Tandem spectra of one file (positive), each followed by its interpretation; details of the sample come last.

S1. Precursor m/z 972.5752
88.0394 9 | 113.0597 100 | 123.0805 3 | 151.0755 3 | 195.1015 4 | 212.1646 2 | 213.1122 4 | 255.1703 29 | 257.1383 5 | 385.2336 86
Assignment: No confident match or formula. RT = 354 s

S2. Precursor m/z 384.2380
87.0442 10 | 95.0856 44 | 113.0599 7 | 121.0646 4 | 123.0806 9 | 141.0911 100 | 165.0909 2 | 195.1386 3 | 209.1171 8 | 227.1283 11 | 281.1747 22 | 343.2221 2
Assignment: Composition C20H34NO6+; not identified further. RT = 346 s

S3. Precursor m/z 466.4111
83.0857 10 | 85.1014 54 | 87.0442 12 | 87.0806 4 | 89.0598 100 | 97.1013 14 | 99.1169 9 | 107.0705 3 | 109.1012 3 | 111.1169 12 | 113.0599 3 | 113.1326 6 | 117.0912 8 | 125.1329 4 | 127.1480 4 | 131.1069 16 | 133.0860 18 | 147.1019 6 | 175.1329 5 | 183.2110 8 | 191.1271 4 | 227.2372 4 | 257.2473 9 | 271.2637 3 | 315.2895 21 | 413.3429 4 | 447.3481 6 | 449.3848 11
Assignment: Fragment formulas: 449.3848 C25H53O6+, 131.1069 C7H15O2+, 111.1169 C8H15+, 97.1013 C7H13+, 87.0442 C4H7O2+, 85.1014 C6H13+. Ion C25H56NO6+, likely [M+NH4]+ of C25H52O6; structure open. Likely class: Organooxygen compounds. RT = 397 s.
Ranked candidates for C25H52O6 [M+NH4]+: CCCCCCCCCCCCOCCOCCOCC(C)OCC(C)OCC(C)O (in silico), p=0.11; CCCCCCCCCCCCOCC(C)OCC(C)OCC(C)OCCOCCO, p=0.06; other, p=0.83

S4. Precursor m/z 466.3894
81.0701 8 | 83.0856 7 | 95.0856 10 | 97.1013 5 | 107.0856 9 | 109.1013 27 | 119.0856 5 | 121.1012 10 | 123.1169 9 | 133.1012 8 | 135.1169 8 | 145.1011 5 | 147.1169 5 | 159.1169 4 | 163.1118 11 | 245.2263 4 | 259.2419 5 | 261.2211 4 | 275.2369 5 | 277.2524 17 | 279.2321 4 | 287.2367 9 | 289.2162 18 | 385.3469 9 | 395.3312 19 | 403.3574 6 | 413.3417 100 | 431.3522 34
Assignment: Ion C28H52NO4+, likely [M+NH4]+ of C28H48O4; structure open. RT = 411 s

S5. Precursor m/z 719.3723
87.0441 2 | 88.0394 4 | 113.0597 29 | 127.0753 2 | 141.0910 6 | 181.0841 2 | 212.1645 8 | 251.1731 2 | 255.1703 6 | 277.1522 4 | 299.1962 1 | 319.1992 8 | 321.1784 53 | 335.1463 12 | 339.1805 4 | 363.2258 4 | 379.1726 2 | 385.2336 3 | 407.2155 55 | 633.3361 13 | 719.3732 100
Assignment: Not annotated. RT = 345 s

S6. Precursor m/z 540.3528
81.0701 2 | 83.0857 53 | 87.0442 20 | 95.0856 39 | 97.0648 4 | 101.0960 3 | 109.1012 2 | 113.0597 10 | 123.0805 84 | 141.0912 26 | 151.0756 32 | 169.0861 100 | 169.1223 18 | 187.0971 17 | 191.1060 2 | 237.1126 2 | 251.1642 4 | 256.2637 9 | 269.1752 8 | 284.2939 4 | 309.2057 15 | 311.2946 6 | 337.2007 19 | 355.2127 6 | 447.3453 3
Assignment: Fragments: 169.0861 C9H13O3+, 151.0756 C9H11O2+, 141.0912 C8H13O2+, 123.0805 C8H11O+, 95.0856 C7H11+, 83.0857 C6H11+. Ion C29H50NO8+, likely [M+NH4]+ of C29H46O8; structure open. Likely class: Carboxylic acids and derivatives. RT = 404 s

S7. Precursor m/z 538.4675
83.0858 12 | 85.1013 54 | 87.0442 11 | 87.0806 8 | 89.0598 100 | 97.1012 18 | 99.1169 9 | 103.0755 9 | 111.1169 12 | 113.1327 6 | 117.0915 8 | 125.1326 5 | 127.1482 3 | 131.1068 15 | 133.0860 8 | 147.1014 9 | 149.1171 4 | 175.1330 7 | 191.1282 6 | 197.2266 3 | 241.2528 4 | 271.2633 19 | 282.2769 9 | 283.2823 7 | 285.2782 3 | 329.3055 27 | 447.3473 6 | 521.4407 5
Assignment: Fragments: 271.2633 C17H35O2+, 97.1012 C7H13+, 85.1013 C6H13+. Ion C29H64NO7+, likely [M+NH4]+ of C29H60O7; structure open. RT = 425 s

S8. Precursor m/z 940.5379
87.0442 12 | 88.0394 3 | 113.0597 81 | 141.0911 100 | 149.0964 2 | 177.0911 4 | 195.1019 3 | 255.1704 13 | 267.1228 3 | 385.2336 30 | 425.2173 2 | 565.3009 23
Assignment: Unassigned. RT = 383 s

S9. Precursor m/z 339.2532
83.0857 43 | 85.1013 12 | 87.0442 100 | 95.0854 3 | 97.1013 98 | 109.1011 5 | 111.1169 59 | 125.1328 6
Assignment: Fragment formulas: 111.1169 C8H15+, 97.1013 C7H13+, 87.0442 C4H7O2+, 83.0857 C6H11+. Ion C20H35O4+, likely [M+H]+ of C20H34O4; structure open. RT = 414 s.
Ranked candidates for C20H34O4 [M+H]+: 12-(2-methylprop-2-enoyloxy)dodecyl 2-methylprop-2-enoate, C=C(C)C(=O)OCCCCCCCCCCCCOC(=O)C(=C)C, p=0.15; other, p=0.85

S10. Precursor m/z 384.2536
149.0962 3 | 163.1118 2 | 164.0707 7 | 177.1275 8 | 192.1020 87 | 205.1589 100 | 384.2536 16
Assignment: Peaks explained: 205.1589 C14H21O+, 192.1020 C11H14NO2+. Ion C24H34NO3+, likely [M+H]+ of C24H33NO3; structure open. RT = 374 s

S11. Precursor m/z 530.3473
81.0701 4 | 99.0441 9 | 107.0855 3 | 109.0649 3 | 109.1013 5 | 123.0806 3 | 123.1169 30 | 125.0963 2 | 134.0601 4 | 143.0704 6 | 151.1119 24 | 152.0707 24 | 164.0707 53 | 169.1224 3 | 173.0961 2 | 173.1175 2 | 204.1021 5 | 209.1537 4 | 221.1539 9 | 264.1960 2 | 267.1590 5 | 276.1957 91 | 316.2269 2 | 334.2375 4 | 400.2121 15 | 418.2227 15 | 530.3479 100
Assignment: Fragments: 418.2227 C23H32NO6+, 276.1957 C17H26NO2+, 164.0707 C9H10NO2+, 152.0707 C8H10NO2+, 151.1119 C10H15O+, 123.1169 C9H15+. Composition C31H48NO6+; not identified further. RT = 403 s

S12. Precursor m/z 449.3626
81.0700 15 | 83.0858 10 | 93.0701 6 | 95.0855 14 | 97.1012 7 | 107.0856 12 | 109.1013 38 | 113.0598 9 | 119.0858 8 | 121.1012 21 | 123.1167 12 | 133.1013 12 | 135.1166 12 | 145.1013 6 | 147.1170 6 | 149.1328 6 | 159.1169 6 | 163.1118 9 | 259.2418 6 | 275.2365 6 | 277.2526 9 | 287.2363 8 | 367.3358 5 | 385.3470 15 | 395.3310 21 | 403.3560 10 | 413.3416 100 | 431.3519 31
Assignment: Composition C28H49O4+; not identified further. RT = 412 s

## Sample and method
Source: Homo sapiens
Instrument: Q Exactive
Study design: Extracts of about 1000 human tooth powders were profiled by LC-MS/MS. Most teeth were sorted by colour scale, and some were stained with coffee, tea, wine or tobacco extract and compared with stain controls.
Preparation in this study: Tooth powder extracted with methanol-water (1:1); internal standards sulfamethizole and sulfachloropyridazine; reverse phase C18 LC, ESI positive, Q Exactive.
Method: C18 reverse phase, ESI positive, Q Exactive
Clinical group: no disease reported
Extract: methanol-water (1:1)
Material: tooth powder
Data set: phase2 1000 teeth
Keywords: Teeth, Stains
Repository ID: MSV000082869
